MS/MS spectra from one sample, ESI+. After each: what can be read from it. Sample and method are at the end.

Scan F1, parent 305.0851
pico 52.069 intens. 31
pico 68.951 intens. 28
pico 80.948 intens. 109
pico 90.977 intens. 83
pico 159.028 intens. 109 (C5H4N4NaO+)
pico 164.920 intens. 204
pico 173.043 intens. 999 (C6H6N4NaO+)
pico 174.047 intens. 85
pico 291.940 intens. 35
pico 305.085 intens. 112 (C11H14N4NaO5+ precursor)
Result: Ion formula C11H14N4NaO5+; adduct and structure open. This ion alone may not settle the call. Estimated probability 0.95. Elutes at 28 s.

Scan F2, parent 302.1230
pico 73.029 intens. 87 (C3H5O2+)
pico 85.029 intens. 342 (C4H5O2+)
pico 90.977 intens. 68
pico 95.013 intens. 49 (C5H3O2+)
pico 97.029 intens. 49 (C5H5O2+)
pico 109.065 intens. 405 (C7H9O+)
pico 113.023 intens. 224 (C5H5O3+)
pico 121.065 intens. 141 (C8H9O+)
pico 131.034 intens. 179 (C5H7O4+)
pico 133.065 intens. 138 (C9H9O+)
pico 141.018 intens. 999 (C6H5O4+)
pico 142.022 intens. 55
pico 159.029 intens. 213 (C6H7O5+)
pico 173.060 intens. 117 (C11H9O2+)
pico 175.075 intens. 163 (C11H11O2+)
pico 185.059 intens. 131 (C12H9O2+)
pico 194.066 intens. 65 (C6H12NO6+)
pico 203.070 intens. 80 (C12H11O3+)
pico 213.054 intens. 153 (C13H9O3+)
pico 231.065 intens. 56 (C13H11O4+)
pico 249.075 intens. 127 (C13H13O5+)
pico 273.999 intens. 99
Result: Putatively P-cresol glucuronide (C13H16O7, [M+NH4]+): Cc1ccc(OC2OC(C(=O)O)C(O)C(O)C2O)cc1 Isomers are not excluded. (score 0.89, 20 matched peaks). Elutes at 149 s.

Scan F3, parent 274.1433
pico 52.072 intens. 43
pico 76.900 intens. 52
pico 80.948 intens. 242
pico 155.007 intens. 51
pico 213.091 intens. 999 (C14H13O2+)
pico 214.094 intens. 213
pico 231.102 intens. 375 (C14H15O3+)
pico 232.105 intens. 63
pico 274.143 intens. 593 (C16H20NO3+ precursor)
Result: Ion formula C16H20NO3+; adduct and structure open. Estimated probability 0.90. Elutes at 34 s.

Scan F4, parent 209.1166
pico 71.050 intens. 116 (C4H7O+)
pico 80.948 intens. 669
pico 82.945 intens. 214
pico 84.960 intens. 470
pico 93.070 intens. 91 (C7H9+)
pico 102.971 intens. 104
pico 107.086 intens. 149 (C8H11+)
pico 109.101 intens. 107 (C8H13+)
pico 135.080 intens. 646 (C9H11O+)
pico 139.123 intens. 208
pico 143.997 intens. 158
pico 146.030 intens. 396
pico 149.060 intens. 130 (C9H9O2+)
pico 149.096 intens. 961 (C10H13O+)
pico 150.099 intens. 157
pico 151.039 intens. 169 (C8H7O3+)
pico 163.112 intens. 643 (C11H15O+)
pico 164.115 intens. 90
pico 167.154 intens. 197
pico 181.086 intens. 999 (C10H13O3+)
pico 198.232 intens. 86
pico 209.117 intens. 804 (C12H17O3+ precursor)
Result: Ion formula C12H17O3+; adduct and structure open. Estimated probability 0.99. Elutes at 205 s.

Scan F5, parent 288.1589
pico 58.066 intens. 98 (C3H8N+)
pico 60.081 intens. 53
pico 85.029 intens. 143
pico 90.977 intens. 123
pico 111.044 intens. 60
pico 129.055 intens. 37
pico 174.173 intens. 33
pico 197.096 intens. 54 (C14H13O+)
pico 198.067 intens. 61 (C13H10O2+•)
pico 199.076 intens. 44 (C13H11O2+)
pico 203.106 intens. 35 (C13H15O2+)
pico 204.110 intens. 40
pico 209.096 intens. 104 (C15H13O+)
pico 210.066 intens. 36
pico 213.091 intens. 605 (C14H13O2+)
pico 214.094 intens. 155
pico 225.091 intens. 182 (C15H13O2+)
pico 231.101 intens. 551 (C14H15O3+)
pico 232.105 intens. 50
pico 270.148 intens. 229 (C17H20NO2+)
pico 271.152 intens. 60
pico 288.159 intens. 999 (C17H22NO3+ precursor)
Result: Formula C17H21NO3, ion [M+H]+. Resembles galanthamine (COc1ccc2c3c1OC1CC(O)C=CC31CCN(C)C2) but not peak for peak; possibly an isomer. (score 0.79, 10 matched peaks). Elutes at 35 s.

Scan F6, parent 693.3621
pico 85.065 intens. 43 (C5H9O+)
pico 114.140 intens. 29
pico 126.022 intens. 999 (C2H8NO3S+)
pico 135.117 intens. 60 (C10H15+)
pico 139.086 intens. 41 (C7H11N2O+)
pico 286.033 intens. 35
pico 321.257 intens. 49
pico 339.267 intens. 77
pico 340.272 intens. 43
pico 371.842 intens. 39
pico 452.283 intens. 90 (C25H42NO4S+)
pico 464.283 intens. 300 (C26H42NO4S+)
pico 465.285 intens. 139
pico 482.293 intens. 270 (C26H44NO5S+)
pico 483.297 intens. 89
pico 542.224 intens. 37
pico 645.322 intens. 32
Result: Likely formula C32H53NO12S ([M+NH4]+, ion C32H57N2O12S+). Likely class: Steroids and steroid derivatives. Estimated probability 0.95. Elutes at 219 s.
Possible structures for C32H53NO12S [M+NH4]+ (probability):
- 5% CC(CCC(=O)NCCS(=O)(=O)O)C1CCC2C3CC(O)C4CC(OC5OC(C(=O)O)C(O)C(O)C5O)CCC4(C)C3CCC12C
- 5% CC(CCC(=O)NCCS(=O)(=O)O)C1CCC2C3C(O)CC4CC(OC5OC(C(=O)O)C(O)C(O)C5O)CCC4(C)C3CCC12C (in silico)
- 3% CC(CCC(=O)NCCS(=O)(=O)O)C1CCC2C3C(OC4OC(C(=O)O)C(O)C(O)C4O)CC4CC(O)CCC4(C)C3CCC12C (in silico)
- 87% not listed

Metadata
Organism or sample type: Homo sapiens
MS platform: Q Exactive
Study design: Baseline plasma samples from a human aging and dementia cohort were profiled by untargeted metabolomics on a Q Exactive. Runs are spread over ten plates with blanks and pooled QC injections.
Sample: material: blood plasma
Study: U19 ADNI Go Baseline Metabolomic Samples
Tags: plasma
Repository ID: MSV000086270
